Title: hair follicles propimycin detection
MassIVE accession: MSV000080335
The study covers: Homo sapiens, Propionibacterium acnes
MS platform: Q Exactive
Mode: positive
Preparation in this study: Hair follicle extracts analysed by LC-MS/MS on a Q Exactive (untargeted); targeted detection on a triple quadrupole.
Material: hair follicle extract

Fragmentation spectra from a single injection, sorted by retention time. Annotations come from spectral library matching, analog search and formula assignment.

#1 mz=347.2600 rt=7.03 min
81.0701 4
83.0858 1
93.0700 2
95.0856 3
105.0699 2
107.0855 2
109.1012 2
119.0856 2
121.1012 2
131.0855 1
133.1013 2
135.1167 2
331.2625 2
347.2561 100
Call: The ion is C22H35O3+.
Fragment ions: 81.0701 = C6H9+; 83.0858 = C6H11+; 93.0700 = C7H9+; 95.0856 = C7H11+; 105.0699 = C8H9+; 107.0855 = C8H11+; 109.1012 = C8H13+; 119.0856 = C9H11+; 131.0855 = C10H11+; 133.1013 = C10H13+; 347.2561 = C22H35O3+ precursor

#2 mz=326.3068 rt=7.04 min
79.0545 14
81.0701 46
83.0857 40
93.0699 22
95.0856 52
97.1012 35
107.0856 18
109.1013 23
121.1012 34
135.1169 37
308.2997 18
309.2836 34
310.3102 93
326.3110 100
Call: No confident match or formula.

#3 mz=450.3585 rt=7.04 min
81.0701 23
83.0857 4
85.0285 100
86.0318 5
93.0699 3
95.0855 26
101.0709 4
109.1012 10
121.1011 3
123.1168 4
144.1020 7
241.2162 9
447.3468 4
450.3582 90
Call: Lipid: CAR 20:3 (C27H47NO4, [M+H]+).
Fragment ions: 81.0701 = C6H9+; 85.0285 = C4H5O2+; 95.0855 = C7H11+; 109.1012 = C8H13+; 144.1020 = C7H14NO2+; 241.2162 = C15H29O2+

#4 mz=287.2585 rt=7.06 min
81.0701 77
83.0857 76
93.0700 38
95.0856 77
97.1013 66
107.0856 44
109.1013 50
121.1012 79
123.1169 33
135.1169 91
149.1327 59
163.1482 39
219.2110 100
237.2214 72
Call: C17H35O3+; most likely C17H34O3 as [M+H]+. No structure assigned.
Fragment ions: 81.0701 = C6H9+; 83.0857 = C6H11+; 93.0700 = C7H9+; 95.0856 = C7H11+; 97.1013 = C7H13+; 107.0856 = C8H11+; 109.1013 = C8H13+; 219.2110 = C16H27+ loss of CH8O3; 237.2214 = C16H29O+ loss of CH6O2

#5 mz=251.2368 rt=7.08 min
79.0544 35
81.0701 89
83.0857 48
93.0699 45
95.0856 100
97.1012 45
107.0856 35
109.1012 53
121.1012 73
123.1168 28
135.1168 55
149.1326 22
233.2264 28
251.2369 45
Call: The ion is C17H31O+. Possibly formed in the source.
Fragment ions: 79.0544 = C6H7+; 81.0701 = C6H9+; 83.0857 = C6H11+; 93.0699 = C7H9+; 95.0856 = C7H11+; 97.1012 = C7H13+; 107.0856 = C8H11+; 109.1012 = C8H13+; 233.2264 = C17H29+ loss of H2O; 251.2369 = C17H31O+ precursor

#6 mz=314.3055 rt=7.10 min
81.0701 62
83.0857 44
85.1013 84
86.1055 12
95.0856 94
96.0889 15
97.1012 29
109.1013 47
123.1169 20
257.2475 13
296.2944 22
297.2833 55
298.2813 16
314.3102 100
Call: Formula C19H39NO2, ion [M+H]+. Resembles Heptadecanoyl Ethanolamide (CCCCCCCCCCCCCCCCC(=O)NCCO) but not peak for peak; possibly an isomer. Chain, branch and double-bond positions are not determined.
Fragment ions: 81.0701 = C6H9+; 83.0857 = C6H11+; 85.1013 = C6H13+; 95.0856 = C7H11+; 97.1012 = C7H13+; 109.1013 = C8H13+; 296.2944 = C19H38NO+ loss of H2O

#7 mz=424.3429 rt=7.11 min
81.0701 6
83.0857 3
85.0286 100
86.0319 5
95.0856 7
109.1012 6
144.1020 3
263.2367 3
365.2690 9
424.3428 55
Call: The ion is C25H46NO4+.
Fragment ions: 81.0701 = C6H9+; 85.0286 = C4H5O2+; 95.0856 = C7H11+; 109.1012 = C8H13+; 365.2690 = C22H37O4+ loss of C3H9N; 424.3428 = C25H46NO4+ precursor

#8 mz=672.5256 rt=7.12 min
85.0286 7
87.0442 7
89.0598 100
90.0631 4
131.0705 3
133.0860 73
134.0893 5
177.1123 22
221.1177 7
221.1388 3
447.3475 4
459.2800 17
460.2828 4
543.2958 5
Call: C34H74NO11+; most likely C34H70O11 as [M+NH4]+. No structure assigned. Likely class: Organooxygen compounds.
Fragment ions: 85.0286 = C4H5O2+; 87.0442 = C4H7O2+; 89.0598 = C4H9O2+; 133.0860 = C6H13O3+; 177.1123 = C8H17O4+; 221.1177 = C13H17O3+; 459.2800 = C20H43O11+
Possible structures for C34H70O11 [M+NH4]+ (probability): 0.28 CCCCCCCCCCCCCCOCCOCCOCCOCCOCCOCCOCCOCCOCCOCCO; 0.05 CCCCCCCCCCCCC(C)OCCOCCOCCOCCOCCOCCOCCOCCOCCOCCO (in silico); 0.67 not listed

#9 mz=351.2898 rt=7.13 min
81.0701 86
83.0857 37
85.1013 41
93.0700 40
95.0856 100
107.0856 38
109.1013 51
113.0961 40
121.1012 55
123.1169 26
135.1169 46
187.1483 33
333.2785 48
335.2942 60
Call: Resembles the [M+H]+ spectrum of FA 20:2 (m/z 309.2788); the precursor differs by +C2H2O. Formula C22H38O3, [M+H]+. The formula is firmer than the structure.
Fragment ions: 81.0701 = C6H9+; 83.0857 = C6H11+; 85.1013 = C6H13+; 93.0700 = C7H9+; 95.0856 = C7H11+; 107.0856 = C8H11+; 109.1013 = C8H13+; 333.2785 = C22H37O2+ loss of H2O

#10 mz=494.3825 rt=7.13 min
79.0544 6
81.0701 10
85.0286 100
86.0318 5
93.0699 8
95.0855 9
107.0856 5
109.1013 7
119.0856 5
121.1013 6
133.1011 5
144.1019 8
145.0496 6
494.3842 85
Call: Level 3: CAR 22:3;O | C29H51NO5 | [M+H]+. The places of the oxygens and of any double bond are not determined.
Fragment ions: 79.0544 = C6H7+; 81.0701 = C6H9+; 85.0286 = C4H5O2+; 93.0699 = C7H9+; 95.0855 = C7H11+; 107.0856 = C8H11+; 109.1013 = C8H13+; 119.0856 = C9H11+; 133.1011 = C10H13+; 144.1019 = C7H14NO2+; 145.0496 = C6H9O4+; 494.3842 = C29H52NO5+ precursor

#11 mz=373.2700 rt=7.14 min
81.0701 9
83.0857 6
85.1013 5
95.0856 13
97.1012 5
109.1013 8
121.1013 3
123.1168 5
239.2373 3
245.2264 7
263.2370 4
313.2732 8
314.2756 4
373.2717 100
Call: The ion is C22H38NaO3+. Another ion of the same compound would help confirm this.
Fragment ions: 81.0701 = C6H9+; 83.0857 = C6H11+; 85.1013 = C6H13+; 95.0856 = C7H11+; 97.1012 = C7H13+; 109.1013 = C8H13+; 239.2373 = C16H31O+; 245.2264 = C18H29+; 263.2370 = C18H31O+; 313.2732 = C19H37O3+ loss of C3HNa; 373.2717 = C22H38NaO3+ precursor

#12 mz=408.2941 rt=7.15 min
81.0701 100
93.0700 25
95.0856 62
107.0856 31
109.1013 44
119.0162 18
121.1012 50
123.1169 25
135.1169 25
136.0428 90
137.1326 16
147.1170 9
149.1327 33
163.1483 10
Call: C24H42NO2S+; most likely C24H41NO2S as [M+H]+. No structure assigned.
Fragment ions: 81.0701 = C6H9+; 93.0700 = C7H9+; 95.0856 = C7H11+; 107.0856 = C8H11+; 109.1013 = C8H13+; 119.0162 = C4H7O2S+; 136.0428 = C4H10NO2S+; 137.1326 = C10H17+; 147.1170 = C11H15+; 163.1483 = C12H19+
Possible structures for C24H41NO2S [M+H]+ (probability): 0.37 COC(=O)C(N)CSCC=C(C)CCC=C(C)CCC=C(C)CCC=C(C)C; 0.04 COC(=O)C(CS)NCC=C(C)CCC=C(C)CCC=C(C)CCC=C(C)C; 0.03 COC(=O)C(N)CSC(C=C(C)CCC=C(C)C)CC=C(C)CCC=C(C)C; 0.56 not listed

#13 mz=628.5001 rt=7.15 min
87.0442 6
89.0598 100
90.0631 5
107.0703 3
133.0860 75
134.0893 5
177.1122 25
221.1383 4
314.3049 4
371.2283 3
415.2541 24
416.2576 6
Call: C32H70NO10+; most likely C32H66O10 as [M+NH4]+. No structure assigned.
Fragment ions: 87.0442 = C4H7O2+; 89.0598 = C4H9O2+; 133.0860 = C6H13O3+; 177.1122 = C8H17O4+; 221.1383 = C10H21O5+; 415.2541 = C18H39O10+
Possible structures for C32H66O10 [M+NH4]+ (probability): 0.50 CCCCCCCCCCCCCCOCCOCCOCCOCCOCCOCCOCCOCCOCCO; 0.50 not listed

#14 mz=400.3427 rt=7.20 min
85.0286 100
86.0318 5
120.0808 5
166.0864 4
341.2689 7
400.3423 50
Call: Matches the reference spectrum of CAR 16:0: C23H45NO4, ion [M+H]+. The spectrum gives chain length, not branching or attachment site.
Fragment ions: 85.0286 = C4H5O2+; 341.2689 = C20H37O4+ loss of C3H9N; 400.3423 = C23H46NO4+ precursor

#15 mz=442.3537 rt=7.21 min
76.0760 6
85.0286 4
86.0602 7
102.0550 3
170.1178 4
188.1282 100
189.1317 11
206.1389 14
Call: C25H48NO5+; most likely C25H47NO5 as [M+H]+. No structure assigned. Likely class: Fatty Acyls.
Fragment ions: 76.0760 = C3H10NO+; 85.0286 = C4H5O2+; 86.0602 = C4H8NO+; 170.1178 = C9H16NO2+; 188.1282 = C9H18NO3+; 206.1389 = C9H20NO4+

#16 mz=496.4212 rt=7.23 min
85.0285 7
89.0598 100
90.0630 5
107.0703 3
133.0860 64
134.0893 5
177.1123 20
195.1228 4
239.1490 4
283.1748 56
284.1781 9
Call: C26H58NO7+; most likely C26H54O7 as [M+NH4]+. No structure assigned.
Fragment ions: 85.0285 = C4H5O2+; 195.1228 = C8H19O5+; 239.1490 = C10H23O6+; 283.1748 = C12H27O7+
Possible structures for C26H54O7 [M+NH4]+ (probability): 0.30 3,6,9,12,15,18-Hexaoxadotriacontan-1-ol, CCCCCCCCCCCCCCOCCOCCOCCOCCOCCOCCO; 0.07 CCCCCCCCCCCCC(C)OCCOCCOCCOCCOCCOCCO (in silico); 0.63 not listed

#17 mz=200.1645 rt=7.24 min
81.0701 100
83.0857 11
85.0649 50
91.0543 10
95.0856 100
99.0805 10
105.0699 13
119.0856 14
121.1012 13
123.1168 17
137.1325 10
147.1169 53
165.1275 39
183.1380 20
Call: The ion is C11H22NO2+.
Fragment ions: 81.0701 = C6H9+; 83.0857 = C6H11+; 85.0649 = C5H9O+; 91.0543 = C7H7+; 95.0856 = C7H11+; 99.0805 = C6H11O+; 105.0699 = C8H9+ loss of C3H13NO2; 119.0856 = C9H11+ loss of C2H11NO2; 137.1325 = C10H17+ loss of CH5NO2; 147.1169 = C11H15+ loss of 2 H2O + NH3; 165.1275 = C11H17O+ loss of H2O + NH3; 183.1380 = C11H19O2+ loss of NH3

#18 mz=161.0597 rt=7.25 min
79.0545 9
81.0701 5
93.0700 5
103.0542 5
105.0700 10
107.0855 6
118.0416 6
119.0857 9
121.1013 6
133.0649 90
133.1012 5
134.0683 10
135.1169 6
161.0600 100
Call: The ion is C10H9O2+.
Fragment ions: 79.0545 = C6H7+ loss of C4H2O2; 103.0542 = C8H7+ loss of C2H2O2; 105.0700 = C8H9+ loss of C2O2; 133.0649 = C9H9O+ loss of CO; 161.0600 = C10H9O2+ precursor

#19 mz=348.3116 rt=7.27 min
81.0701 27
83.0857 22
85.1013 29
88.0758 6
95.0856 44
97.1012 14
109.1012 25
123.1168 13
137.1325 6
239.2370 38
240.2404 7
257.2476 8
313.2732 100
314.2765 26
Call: The ion is C19H42NO4+.
Fragment ions: 81.0701 = C6H9+; 83.0857 = C6H11+; 85.1013 = C6H13+; 95.0856 = C7H11+; 97.1012 = C7H13+; 109.1012 = C8H13+; 137.1325 = C10H17+; 239.2370 = C16H31O+; 257.2476 = C16H33O2+ loss of C3H9NO2; 313.2732 = C19H37O3+ loss of H2O + NH3

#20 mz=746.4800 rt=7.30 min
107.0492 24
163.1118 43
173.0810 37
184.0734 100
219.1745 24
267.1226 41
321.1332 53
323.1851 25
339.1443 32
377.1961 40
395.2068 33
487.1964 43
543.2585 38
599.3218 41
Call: PC 34:8, C42H68NO8P, [M+H]+; phosphatidylcholine by its class-specific fragments. Only the total of carbons and double bonds is known.
Fragment ions: 107.0492 = C7H7O+; 163.1118 = C11H15O+; 173.0810 = C8H13O4+; 184.0734 = C5H15NO4P+; 219.1745 = C15H23O+; 267.1226 = C14H19O5+; 323.1851 = C18H27O5+

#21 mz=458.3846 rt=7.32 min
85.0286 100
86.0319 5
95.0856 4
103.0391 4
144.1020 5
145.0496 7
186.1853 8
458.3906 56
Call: [M+H]+ of CAR 19:0;O, C26H51NO5 (rule-based lipid annotation). The places of the oxygens and of any double bond are not determined.
Fragment ions: 85.0286 = C4H5O2+; 144.1020 = C7H14NO2+; 145.0496 = C6H9O4+; 186.1853 = C11H24NO+

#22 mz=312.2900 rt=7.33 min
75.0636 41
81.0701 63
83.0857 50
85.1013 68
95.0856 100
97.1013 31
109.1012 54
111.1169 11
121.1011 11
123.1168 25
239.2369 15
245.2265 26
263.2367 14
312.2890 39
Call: The ion is C19H38NO2+.
Fragment ions: 81.0701 = C6H9+; 83.0857 = C6H11+; 85.1013 = C6H13+; 95.0856 = C7H11+; 97.1013 = C7H13+; 109.1012 = C8H13+; 111.1169 = C8H15+; 239.2369 = C16H31O+ loss of C3H7NO; 245.2265 = C18H29+ loss of CH9NO2; 263.2367 = C18H31O+ loss of CH7NO; 312.2890 = C19H38NO2+ precursor

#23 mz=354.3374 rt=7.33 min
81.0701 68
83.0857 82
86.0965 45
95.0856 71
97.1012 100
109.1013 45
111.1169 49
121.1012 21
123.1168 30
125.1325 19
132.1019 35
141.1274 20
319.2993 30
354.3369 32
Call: The ion is C22H44NO2+.
Fragment ions: 81.0701 = C6H9+; 83.0857 = C6H11+; 86.0965 = C5H12N+; 95.0856 = C7H11+; 97.1012 = C7H13+; 109.1013 = C8H13+; 111.1169 = C8H15+; 125.1325 = C9H17+; 132.1019 = C6H14NO2+; 141.1274 = C9H17O+; 319.2993 = C22H39O+ loss of H2O + NH3; 354.3369 = C22H44NO2+ precursor

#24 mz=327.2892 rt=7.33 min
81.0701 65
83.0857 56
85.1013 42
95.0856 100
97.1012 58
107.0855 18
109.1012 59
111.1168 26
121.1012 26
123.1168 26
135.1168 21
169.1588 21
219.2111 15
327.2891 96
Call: The ion is C20H39O3+.
Fragment ions: 81.0701 = C6H9+; 83.0857 = C6H11+; 85.1013 = C6H13+; 95.0856 = C7H11+; 97.1012 = C7H13+; 107.0855 = C8H11+; 109.1012 = C8H13+; 111.1168 = C8H15+; 169.1588 = C11H21O+; 327.2891 = C20H39O3+ precursor

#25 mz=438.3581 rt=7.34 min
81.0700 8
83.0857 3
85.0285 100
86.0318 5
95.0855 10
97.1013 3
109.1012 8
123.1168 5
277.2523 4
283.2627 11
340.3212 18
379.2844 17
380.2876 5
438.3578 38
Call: acylcarnitine; CAR 19:2; C26H47NO4; [M+H]+.
Fragment ions: 81.0700 = C6H9+; 85.0285 = C4H5O2+; 95.0855 = C7H11+; 109.1012 = C8H13+; 277.2523 = C19H33O+; 283.2627 = C18H35O2+; 340.3212 = C21H42NO2+ loss of C5H6O2; 379.2844 = C23H39O4+ loss of C3H9N; 438.3578 = C26H48NO4+ precursor

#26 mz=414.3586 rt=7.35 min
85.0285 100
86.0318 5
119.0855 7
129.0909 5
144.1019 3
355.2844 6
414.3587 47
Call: [M+H]+ of CAR 17:0, C24H47NO4 (rule-based lipid annotation). The spectrum gives chain length, not branching or attachment site.
Fragment ions: 85.0285 = C4H5O2+; 119.0855 = C9H11+; 129.0909 = C7H13O2+; 355.2844 = C21H39O4+ loss of C3H9N; 414.3587 = C24H48NO4+ precursor

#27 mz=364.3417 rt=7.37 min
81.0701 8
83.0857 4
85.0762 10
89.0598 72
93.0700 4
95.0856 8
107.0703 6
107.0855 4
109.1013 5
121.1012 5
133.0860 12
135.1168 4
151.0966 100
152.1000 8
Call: C20H46NO4+; most likely C20H42O4 as [M+NH4]+. No structure assigned.
Fragment ions: 81.0701 = C6H9+; 95.0856 = C7H11+; 107.0703 = C4H11O3+; 109.1013 = C8H13+; 151.0966 = C6H15O4+
Possible structures for C20H42O4 [M+NH4]+ (probability): 0.59 2-[2-(2-tetradecoxyethoxy)ethoxy]ethanol, CCCCCCCCCCCCCCOCCOCCOCCO; 0.41 not listed

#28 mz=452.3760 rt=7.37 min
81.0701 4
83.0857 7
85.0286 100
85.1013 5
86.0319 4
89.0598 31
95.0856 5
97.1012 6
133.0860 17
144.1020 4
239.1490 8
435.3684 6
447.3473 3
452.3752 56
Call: The ion is C27H50NO4+.
Fragment ions: 83.0857 = C6H11+; 85.0286 = C4H5O2+; 85.1013 = C6H13+; 95.0856 = C7H11+; 97.1012 = C7H13+; 144.1020 = C7H14NO2+; 452.3752 = C27H50NO4+ precursor

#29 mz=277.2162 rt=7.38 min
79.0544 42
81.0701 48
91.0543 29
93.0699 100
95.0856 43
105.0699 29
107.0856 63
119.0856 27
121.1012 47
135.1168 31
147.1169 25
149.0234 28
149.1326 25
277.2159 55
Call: The ion is C18H29O2+.
Fragment ions: 79.0544 = C6H7+; 81.0701 = C6H9+; 91.0543 = C7H7+; 93.0699 = C7H9+; 95.0856 = C7H11+; 105.0699 = C8H9+; 107.0856 = C8H11+; 119.0856 = C9H11+; 147.1169 = C11H15+; 277.2159 = C18H29O2+ precursor

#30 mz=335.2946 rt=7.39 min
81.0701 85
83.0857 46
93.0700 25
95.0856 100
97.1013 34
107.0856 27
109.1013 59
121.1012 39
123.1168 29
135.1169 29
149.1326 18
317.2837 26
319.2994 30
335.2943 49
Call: The ion is C22H39O2+.
Fragment ions: 81.0701 = C6H9+; 83.0857 = C6H11+; 93.0700 = C7H9+; 95.0856 = C7H11+; 97.1013 = C7H13+; 107.0856 = C8H11+; 109.1013 = C8H13+; 317.2837 = C22H37O+ loss of H2O; 335.2943 = C22H39O2+ precursor

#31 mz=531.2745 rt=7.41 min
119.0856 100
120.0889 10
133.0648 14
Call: No confident match or formula.

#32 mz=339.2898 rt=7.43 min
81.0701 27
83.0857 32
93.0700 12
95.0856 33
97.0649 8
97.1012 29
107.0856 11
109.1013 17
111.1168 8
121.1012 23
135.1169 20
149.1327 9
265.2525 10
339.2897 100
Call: The ion is C21H39O3+. Likely class: Glycerolipids.
Fragment ions: 81.0701 = C6H9+; 83.0857 = C6H11+; 93.0700 = C7H9+; 95.0856 = C7H11+; 97.0649 = C6H9O+; 97.1012 = C7H13+; 107.0856 = C8H11+; 109.1013 = C8H13+; 111.1168 = C8H15+; 265.2525 = C18H33O+ loss of C3H6O2; 339.2897 = C21H39O3+ precursor

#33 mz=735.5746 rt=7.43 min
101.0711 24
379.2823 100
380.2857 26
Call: The ion is C42H80NaO8+. Likely class: Glycerolipids.
